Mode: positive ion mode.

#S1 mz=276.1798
dominant (>50%)	85.0284 [C4H5O2+] 276.1800 [C13H26NO5+ precursor]
intermediate (15-50%)	120.0807 [C8H10N+] 84.0808 [C5H10N+] 60.0811 [C3H10N+] 172.0966 [C8H14NO3+] 130.0862 [C6H12NO2+] 231.1127
minor (<15%)	259.1083 126.0911 [C7H12NO+] 84.0444 [C4H6NO+] 144.1017 [C7H14NO2+] 217.1069 [C10H17O5+ (C3H9N lost)] 112.0756 [C6H10NO+] 57.0703 [C4H9+] 172.0792
Which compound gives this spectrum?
Fragments are those of a acylcarnitine. Mass fits CAR 6:0;O, C13H25NO5, as [M+H]+. Observed at 2.0 min.

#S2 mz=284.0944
dominant (>50%)	220.0968 [C12H14NO3+ (CH4OS lost)]
intermediate (15-50%)	174.0912 [C11H12NO+] 166.0531 [C5H12NO3S+] 114.0661 56.0499 [C3H6N+] 91.0541 [C7H7+]
minor (<15%)	74.0239 [C2H4NO2+] 61.0400 75.0265 [C3H7S+] 84.0808 [C5H10N+] 221.1000 149.0265 [C5H9O3S+] 85.0284 [C4H5O2+] 197.1286
What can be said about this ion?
C13H18NO4S+; most likely C13H17NO4S as [M+H]+. No structure assigned. Class: Carboxylic acids and derivatives. Observed at 2.0 min.
Possible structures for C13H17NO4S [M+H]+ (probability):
  4-methylsulfinyl-2-[(2-phenylacetyl)amino]butanoic acid, CS(=O)CCC(NC(=O)Cc1ccccc1)C(=O)O (in silico) 0.22
  not listed 0.78

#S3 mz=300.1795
dominant (>50%)	300.1797 [C15H26NO5+ precursor] 85.0284 [C4H5O2+] 97.0647 [C6H9O+]
intermediate (15-50%)	69.0701 [C5H9+] 93.0698 [C7H9+] 60.0812 [C3H10N+] 139.0752 [C8H11O2+] 223.0963 [C12H15O4+ (C3H11NO lost)]
minor (<15%)	79.0543 [C6H7+] 232.1179 [C10H18NO5+ (C5H8 lost)] 121.0645 [C8H9O+] 144.1019 [C7H14NO2+] 241.1065 [C12H17O5+ (C3H9N lost)] 86.0964 [C5H12N+] 173.0440 [C7H9O5+]
Best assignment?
CAR 8:2;O, C15H25NO5, [M+H]+; acylcarnitine by its class-specific fragments. Observed at 2.0 min.

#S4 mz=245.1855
dominant (>50%)	84.0808 [C5H10N+]
intermediate (15-50%)	86.0964 [C5H12N+] 182.1539 [C11H20NO+ (CH5NO2 lost)] 157.0760 245.1856 [C12H25N2O3+ precursor] 130.0862 [C6H12NO2+]
minor (<15%)	85.0284 [C4H5O2+] 158.0600 163.0025 199.0865 175.0866 147.1127 [C6H15N2O2+ (C6H10O lost)] 61.0400 130.0651 [C9H8N+] 71.0857 [C5H11+]
Best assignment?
C12H25N2O3+; most likely C12H24N2O3 as [M+H]+. No structure assigned. Class: Carboxylic acids and derivatives. Observed at 2.0 min.

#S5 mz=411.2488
dominant (>50%)	100.0756 [C5H10NO+] 169.1335 [C9H17N2O+]
intermediate (15-50%)	393.2379 [C21H33N2O5+ (H2O lost)] 411.2490 [C21H35N2O6+ precursor]
minor (<15%)	170.1369 101.0788
Identity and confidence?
Best ion formula, uncertain: C21H35N2O6+. Observed at 2.0 min.

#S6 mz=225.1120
dominant (>50%)	107.0490 [C7H7O+] 59.0495 [C3H7O+] 149.0233
intermediate (15-50%)	149.0598 [C9H9O2+ (C3H8O2 lost)] 162.0911 131.0701 [C6H11O3+ (C6H6O lost)] 207.1137 179.1182 211.0714 161.0960 [C11H13O+ (CH2O2 + H2O lost)] 178.0978 [C11H14O2+•] 114.0662
minor (<15%)	150.0267 183.0765 119.0854 [C9H11+] 91.0541 [C7H7+] 147.0805 [C10H11O+ (C2H6O3 lost)] 103.0752 [C5H11O2+]
What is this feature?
C12H17O4+; most likely C12H16O4 as [M+H]+. No structure assigned. Observed at 2.1 min.

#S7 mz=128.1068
dominant (>50%)	86.0965 [C5H12N+ (C2H2O lost)]
intermediate (15-50%)	69.0701 [C5H9+ (C2H5NO lost)]
minor (<15%)	128.1068 [C7H14NO+ precursor] 82.0652 [C5H8N+ (C2H6O lost)] 100.0756 [C5H10NO+ (C2H4 lost)] 110.0600 86.0600 [C4H8NO+ (C3H6 lost)] 84.0808 [C5H10N+ (C2H4O lost)] 83.0604
What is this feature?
The ion is C7H14NO+. Observed at 2.1 min.
Possible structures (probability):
  3-Amino-5-methylhexanoic acid, CC(C)CC(N)CC(=O)O as [M+H-H2O]+ 0.24
  4-butylazetidin-2-one, CCCCC1CC(=O)N1 as [M+H]+ 0.05
  3-Amino-4-methylhexanoic acid, CCC(C)C(N)CC(=O)O as [M+H-H2O]+ 0.04
  4-(2-methylpropyl)azetidin-2-one, CC(C)CC1CC(=O)N1 as [M+H]+ 0.03
  not listed 0.64

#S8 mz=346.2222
dominant (>50%)	201.1232 346.2224 [C17H32NO6+ precursor] 86.0964 [C5H12N+] 85.0284 [C4H5O2+]
intermediate (15-50%)	107.0854 [C8H11+] 121.1011 [C9H13+]
minor (<15%)	149.0960 [C10H13O+] 60.0812 [C3H10N+] 229.1182 155.1178 72.0810 [C4H10N+] 167.1065 [C10H15O2+] 93.0698 [C7H9+] 202.1266 144.1018 [C7H14NO2+] 97.0647 [C6H9O+] 79.0543 [C6H7+] 71.0494 [C4H7O+]
Identity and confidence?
[M+H]+ of CAR 10:1;O2, C17H31NO6 (rule-based lipid annotation). Observed at 2.1 min.

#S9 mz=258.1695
dominant (>50%)	85.0285 [C4H5O2+]
intermediate (15-50%)	258.1696 [C13H24NO4+ precursor] 199.0963 [C10H15O4+ (C3H9N lost)]
minor (<15%)	97.0648 [C6H9O+] 60.0812 [C3H10N+] 115.0753 [C6H11O2+]
Annotation?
CAR 6:1, C13H23NO4, [M+H]+; acylcarnitine by its class-specific fragments. Observed at 2.1 min.

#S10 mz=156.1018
dominant (>50%)	86.0964 [C5H12N+ (C3H2O2 lost)]
intermediate (15-50%)	114.0661 128.1069 [C7H14NO+ (CO lost)]
minor (<15%)	130.0651 110.0712 69.0701 [C5H9+ (C3H5NO2 lost)] 156.1019 [C8H14NO2+ precursor]
What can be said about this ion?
The ion is C8H14NO2+. Observed at 2.1 min.
Possible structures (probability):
  N-Acetyl-allo-isoleucine, CCC(C)C(NC(C)=O)C(=O)O as [M+H-H2O]+ 0.12
  4-butyl-2-methyl-4H-1,3-oxazol-5-one, CCCCC1N=C(C)OC1=O as [M+H]+ 0.07
  N-acetyl-l-leucine, CC(=O)NC(CC(C)C)C(=O)O as [M+H-H2O]+ 0.06
  4-[(2S)-butan-2-yl]-2-methyl-4H-1,3-oxazol-5-one, CCC(C)C1N=C(C)OC1=O as [M+H]+ 0.05
  2-methyl-4-(2-methylpropyl)-4H-1,3-oxazol-5-one, CC1=NC(CC(C)C)C(=O)O1 as [M+H]+ 0.04
  not listed 0.66

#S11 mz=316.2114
dominant (>50%)	85.0284 [C4H5O2+] 316.2107 [C16H30NO5+ precursor]
intermediate (15-50%)	70.0654 [C4H8N+] 137.0961 [C9H13O+] 116.0705 [C5H10NO2+] 60.0812 [C3H10N+]
minor (<15%)	239.1275 [C13H19O4+ (C3H11NO lost)] 102.0912 [C5H12NO+] 170.0810 [C8H12NO3+] 173.1284 114.0661 119.0856 [C9H11+] 198.0754 95.0855 [C7H11+] 93.0699 [C7H9+] 299.0999 211.0965 137.0598 [C8H9O2+]
What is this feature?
[M+H]+ of CAR 9:1;O, C16H29NO5 (rule-based lipid annotation). Observed at 2.1 min.

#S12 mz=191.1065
dominant (>50%)	131.0855 [C10H11+ (C2H4O2 lost)] 145.1011 [C11H13+ (CH2O2 lost)] 191.1059 [C12H15O2+ precursor]
intermediate (15-50%)	149.0960 [C10H13O+ (C2H2O lost)] 133.0646 [C9H9O+ (C3H6O lost)] 105.0698 [C8H9+ (C4H6O2 lost)] 119.0855 [C9H11+ (C3H4O2 lost)] 146.0600 61.0400 168.9460 173.0959 [C12H13O+ (H2O lost)] 147.1165 [C11H15+ (CO2 lost)] 162.0549 107.0854 [C8H11+ (C4H4O2 lost)] 130.0497 117.0696 [C9H9+ (C3H6O2 lost)] 91.0541 [C7H7+] 107.0493 [C7H7O+ (C5H8O lost)]
What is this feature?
The ion is C12H15O2+. Observed at 2.1 min.

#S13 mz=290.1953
dominant (>50%)	85.0285 [C4H5O2+] 290.1955 [C14H28NO5+ precursor]
intermediate (15-50%)	86.0965 [C5H12N+] 132.1017 [C6H14NO2+] 132.0842
minor (<15%)	84.0808 [C5H10N+] 60.0812 [C3H10N+] 145.0496 [C6H9O4+] 83.0856 [C6H11+] 111.0804 [C7H11O+] 245.0950 129.0909 [C7H13O2+] 103.0388 [C4H7O3+] 87.0996 130.1226 [C7H16NO+] 231.1227 [C11H19O5+ (C3H9N lost)] 130.0500 [C5H8NO3+] 158.0449 [C6H8NO4+]
Best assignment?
acylcarnitine; CAR 7:0;O; C14H27NO5; [M+H]+. Observed at 2.1 min.

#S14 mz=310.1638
dominant (>50%)	85.0284 [C4H5O2+]
intermediate (15-50%)	310.1640 [C16H24NO5+ precursor] 149.0597 [C9H9O2+]
minor (<15%)	60.0812 [C3H10N+] 251.0910 [C13H15O5+ (C3H9N lost)] 121.0647 [C8H9O+]
Annotation?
The ion is C16H24NO5+. Class: Fatty Acyls. Observed at 2.1 min.

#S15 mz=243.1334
dominant (>50%)	86.0964 [C5H12N+] 84.0444 [C4H6NO+] 132.1018 [C6H14NO2+] 197.1282 [C10H17N2O2+ (CH2O2 lost)]
intermediate (15-50%)	161.0959
minor (<15%)	129.0655 [C5H9N2O2+] 116.0705 [C5H10NO2+] 243.1349 [C11H19N2O4+ precursor] 189.0909 141.0657 179.1062 96.0443 147.0805 131.0490 119.0855 [C9H11+] 97.0648 130.0498 103.0542
Best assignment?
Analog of Pyroglutamylvaline (CC(C)C(NC(=O)C1CCC(=O)N1)C(=O)O); mass difference +14.0157, +CH2. 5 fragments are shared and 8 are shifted. Formula C11H18N2O4, [M+H]+. The link is tentative. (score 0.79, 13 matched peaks). Observed at 2.1 min.

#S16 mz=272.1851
dominant (>50%)	58.0656 [C3H8N+] 272.1852 [C14H26NO4+ precursor]
intermediate (15-50%)	123.1167 [C9H15+]
minor (<15%)	126.0913 [C7H12NO+] 140.1433 [C9H18N+] 84.0809 [C5H10N+] 81.0700 [C6H9+] 115.0390 [C5H7O3+]
Best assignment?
C14H26NO4+; most likely C14H25NO4 as [M+H]+. No structure assigned. Class: Fatty Acyls. Observed at 2.2 min.
Possible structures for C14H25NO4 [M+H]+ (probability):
  COC(=O)CCC(=O)OC1CC(C)(C)NC(C)(C)C1 0.25
  CC1(C)CC(OC(=O)CCCC(=O)O)CC(C)(C)N1 0.23
  CC(CC(=O)OC1CC(C)(C)NC(C)(C)C1)C(=O)O 0.04
  not listed 0.48

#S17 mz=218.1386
dominant (>50%)	86.0965 [C5H12N+]
intermediate (15-50%)	172.1331 [C9H18NO2+ (CH2O2 lost)] 132.1018 [C6H14NO2+ (C4H6O2 lost)] 120.0808 [C8H10N+ (C2H10O4 lost)]
minor (<15%)	135.0802 [C9H11O+ (CH9NO3 lost)] 87.0440 [C4H7O2+] 163.0754 93.0699 [C7H9+] 177.9670 61.0400 69.0702 [C5H9+] 176.0712 199.0971 85.0284 [C4H5O2+] 218.1407 [C10H20NO4+ precursor]
Identity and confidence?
The ion is C10H20NO4+. Class: Carboxylic acids and derivatives. Observed at 2.2 min.

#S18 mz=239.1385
dominant (>50%)	134.0963 [C9H12N+]
intermediate (15-50%)	197.1283 [C10H17N2O2+ (C2H2O lost)]
minor (<15%)	176.1069 [C11H14NO+ (CH5NO2 lost)] 239.1390 [C12H19N2O3+ precursor] 193.1336 [C11H17N2O+ (CH2O2 lost)] 84.0808 [C5H10N+] 130.0862 [C6H12NO2+] 158.0964 [C11H12N+ (CH7NO3 lost)]
What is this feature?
C12H19N2O3+; most likely C12H18N2O3 as [M+H]+. No structure assigned. Class: Carboxylic acids and derivatives. Observed at 2.2 min.
Possible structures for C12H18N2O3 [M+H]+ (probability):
  CC(=O)NC(CCCCn1cccc1)C(=O)O (in silico) 0.13
  CC(=O)c1cccn1CCCCC(N)C(=O)O (in silico) 0.06
  not listed 0.81

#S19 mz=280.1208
dominant (>50%)	120.0113 [C3H6NO2S+] 85.0284 [C4H5O2+]
intermediate (15-50%)	95.0855 [C7H11+] 244.0999 [C11H18NO3S+ (2 H2O lost)]
minor (<15%)	74.0061 [C2H4NS+] 216.1053 [C10H18NO2S+ (CH2O2 + H2O lost)] 262.1095 [C11H20NO4S+ (H2O lost)] 60.0812 [C3H10N+] 221.0809 280.1202 [C11H22NO5S+ precursor] 263.0935 [C11H19O5S+ (NH3 lost)] 91.0541 [C7H7+] 88.0393 [C3H6NO2+] 262.1425 217.0894 [C10H17O3S+ (CH5NO2 lost)] 123.0803 [C8H11O+] 127.0574 [C7H11S+] 175.1231
Which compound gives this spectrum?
C11H22NO5S+; most likely C11H21NO5S as [M+H]+. No structure assigned. Class: Carboxylic acids and derivatives. Observed at 2.2 min.
Possible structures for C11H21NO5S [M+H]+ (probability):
  CCCCCC(O)C(SCC(N)C(=O)O)C(=O)O (in silico) 0.15
  not listed 0.85

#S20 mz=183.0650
dominant (>50%)	139.0752 [C8H11O2+ (CO2 lost)]
intermediate (15-50%)	109.0647 [C7H9O+ (C2H2O3 lost)] 124.0518 [C7H8O2+•] 181.0511 113.9636
minor (<15%)	165.0546 [C9H9O3+ (H2O lost)] 81.0699 [C6H9+] 137.0963 108.0570 166.0496 131.9741 123.0805 119.0856 138.0913 140.0407 165.0911 141.0249 183.0650 [C9H11O4+ precursor]
Best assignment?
The ion is C9H11O4+. Observed at 2.2 min.

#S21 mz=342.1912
dominant (>50%)	342.1910 [C17H28NO6+ precursor]
intermediate (15-50%)	85.0284 [C4H5O2+] 199.0963 [C10H15O4+] 306.0468 153.0909 [C9H13O2+] 163.0752 [C10H11O2+] 294.0460
minor (<15%)	181.0858 [C10H13O3+] 135.0803 [C9H11O+] 60.0812 [C3H10N+] 103.0389 [C4H7O3+] 246.0439 257.1167 [C16H17O3+ (CH11NO3 lost)] 283.1176 [C14H19O6+ (C3H9N lost)] 166.0861 [C9H12NO2+] 93.0699 [C7H9+] 291.0233 157.0496 [C7H9O4+]
Which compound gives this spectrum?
[M+H]+ of CAR 10:3;O2, C17H27NO6 (rule-based lipid annotation). Observed at 2.2 min.

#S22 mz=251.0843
dominant (>50%)	234.0581 [C12H12NO2S+ (NH3 lost)]
intermediate (15-50%)	216.0477 [C12H10NOS+ (H2O + NH3 lost)] 88.0393 [C3H6NO2+] 219.0348 [C11H9NO2S+•] 130.0499 192.0475 [C10H10NOS+ (C2H5NO lost)]
minor (<15%)	169.0522 [C11H7NO+•] 143.0728 [C10H9N+•] 157.0759 [C10H9N2+ (C2H6O2S lost)] 174.0370 [C10H8NS+ (C2H7NO2 lost)] 201.0240 235.0610 158.0836 187.0625 84.0444 [C4H6NO+] 190.0682 [C11H12NS+ (CH3NO2 lost)] 130.0645 [C9H8N+]
What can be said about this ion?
C12H15N2O2S+; most likely C12H14N2O2S as [M+H]+. No structure assigned. Observed at 2.2 min.
Possible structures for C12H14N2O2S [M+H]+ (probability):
  CSc1[nH]c2ccccc2c1CC(N)C(=O)O (in silico) 0.18
  not listed 0.82

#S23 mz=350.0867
dominant (>50%)	174.0547 [C10H8NO2+] 130.0650 [C9H8N+]
intermediate (15-50%)	146.0599 [C9H8NO+] 332.0760 [C16H14NO7+ (H2O lost)]
minor (<15%)	129.0655 266.0327 130.0504 [C5H8NO3+] 147.0761 85.0284 [C4H5O2+] 248.0229 304.1285 131.0684 158.0600 [C10H8NO+] 290.0444 175.0581 175.0867 308.0542 189.0943
What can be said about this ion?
C16H16NO8+; most likely C16H15NO8 as [M+H]+. No structure assigned. Observed at 2.3 min.

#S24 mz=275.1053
dominant (>50%)	116.0705 [C5H10NO2+]
intermediate (15-50%)	70.0653 [C4H8N+] 104.0527 [C4H10NS+]
minor (<15%)	84.0808 [C5H10N+] 56.0499 [C3H6N+]
What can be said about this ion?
C11H19N2O4S+; most likely C11H18N2O4S as [M+H]+. No structure assigned. Class: Carboxylic acids and derivatives. Observed at 2.3 min.
Possible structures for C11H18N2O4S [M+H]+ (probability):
  CSCCC(NC=O)C(=O)N1CCCC1C(=O)O (in silico) 0.23
  not listed 0.77

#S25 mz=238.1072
dominant (>50%)	120.0655 [C4H10NO3+] 91.0542 [C7H7+ benzyl/tropylium] 102.0549 [C4H8NO2+] 74.0602 [C3H8NO+]
intermediate (15-50%)	56.0499 [C3H6N+] 175.1230
minor (<15%)	148.1119 211.1441 220.0954 84.0808 192.1012 [C11H14NO2+ (CH2O2 lost)] 174.0913 [C11H12NO+ (CH2O2 + H2O lost)]
Which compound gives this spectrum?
[M+H]+ of C12H15NO4; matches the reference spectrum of CC(O)C(NC(=O)Cc1ccccc1)C(=O)O. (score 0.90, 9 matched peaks). Observed at 2.3 min.

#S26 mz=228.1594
dominant (>50%)	210.1489 [C12H20NO2+ (H2O lost)] 228.1594 [C12H22NO3+ precursor] 192.1382 [C12H18NO+ (2 H2O lost)]
intermediate (15-50%)	198.1488 [C11H20NO2+ (CH2O lost)] 130.0500 [C5H8NO3+ (C7H14 lost)] 94.0651 [C6H8N+] 81.0700 [C6H9+] 133.1012 [C10H13+ (C2H9NO3 lost)] 158.9880 82.0653 [C5H8N+] 180.1381 [C11H18NO+ (CH4O2 lost)] 70.0654 [C4H8N+]
minor (<15%)	86.0964 [C5H12N+] 93.0699 [C7H9+] 105.0699 [C8H9+] 91.0542 [C7H7+] 147.1167 [C11H15+ (CH7NO3 lost)] 164.1434 [C11H18N+ (CH2O2 + H2O lost)]
What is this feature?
The ion is C12H22NO3+. Observed at 2.3 min.

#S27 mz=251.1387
dominant (>50%)	148.1120 [C10H14N+] 251.1392 [C13H19N2O3+ precursor] 192.1018 [C11H14NO2+ (C2H5NO lost)]
intermediate (15-50%)	84.0809 [C5H10N+] 146.0964 [C10H12N+] 94.0651 [C6H8N+] 120.0807 [C8H10N+] 134.0964 [C9H12N+]
minor (<15%)	130.0862 [C6H12NO2+] 163.1227 [C10H15N2+ (C3H4O3 lost)] 105.0335 [C7H5O+] 80.0496 [C5H6N+] 82.0652 [C5H8N+] 126.0913 [C7H12NO+] 215.1068 164.1068 [C10H14NO+ (C3H5NO2 lost)] 229.0374 187.1111
What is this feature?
The ion is C13H19N2O3+. Observed at 2.3 min.

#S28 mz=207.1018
dominant (>50%)	161.0961 [C11H13O+ (CH2O2 lost)] 147.0804 [C10H11O+ (C2H4O2 lost)]
intermediate (15-50%)	189.0907 [C12H13O2+ (H2O lost)] 207.0994 [C12H15O3+ precursor] 133.1013 [C10H13+ (C2H2O3 lost)]
minor (<15%)	179.1063 [C11H15O2+ (CO lost)] 95.0855 [C7H11+] 119.0855 [C9H11+ (C3H4O3 lost)] 91.0541 [C7H7+] 105.0698 [C8H9+] 111.0441 [C6H7O2+ (C6H8O lost)] 143.0856 [C11H11+ (CH2O2 + H2O lost)] 163.0752 [C10H11O2+ (C2H4O lost)] 147.0271 149.0963 [C10H13O+ (C2H2O2 lost)] 164.0538 123.0803 [C8H11O+ (C4H4O2 lost)] 85.0648 [C5H9O+]
Identity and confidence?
The ion is C12H15O3+. Observed at 2.3 min.

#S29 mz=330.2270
dominant (>50%)	154.0862 [C8H12NO2+] 330.2271 [C17H32NO5+ precursor] 85.0285 [C4H5O2+]
intermediate (15-50%)	123.1167 [C9H15+] 253.1432 [C14H21O4+ (C3H11NO lost)]
minor (<15%)	60.0812 [C3H10N+] 155.0898 116.0705 [C5H10NO2+] 187.1440 169.1221 [C10H17O2+] 151.1117 [C10H15O+] 229.0383 67.0545 [C5H7+] 81.0700 [C6H9+]
Best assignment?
Fragments are those of a acylcarnitine. Mass fits CAR 10:1;O, C17H31NO5, as [M+H]+. Observed at 2.3 min.

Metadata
Organism: Homo sapiens
Mass spectrometer: Q Exactive
Method: C18 RP-UHPLC, positive mode, Q Exactive
Material: urine
Clinical group: type 1 diabetes, overweight
Study: IIN - Seed Urine Data
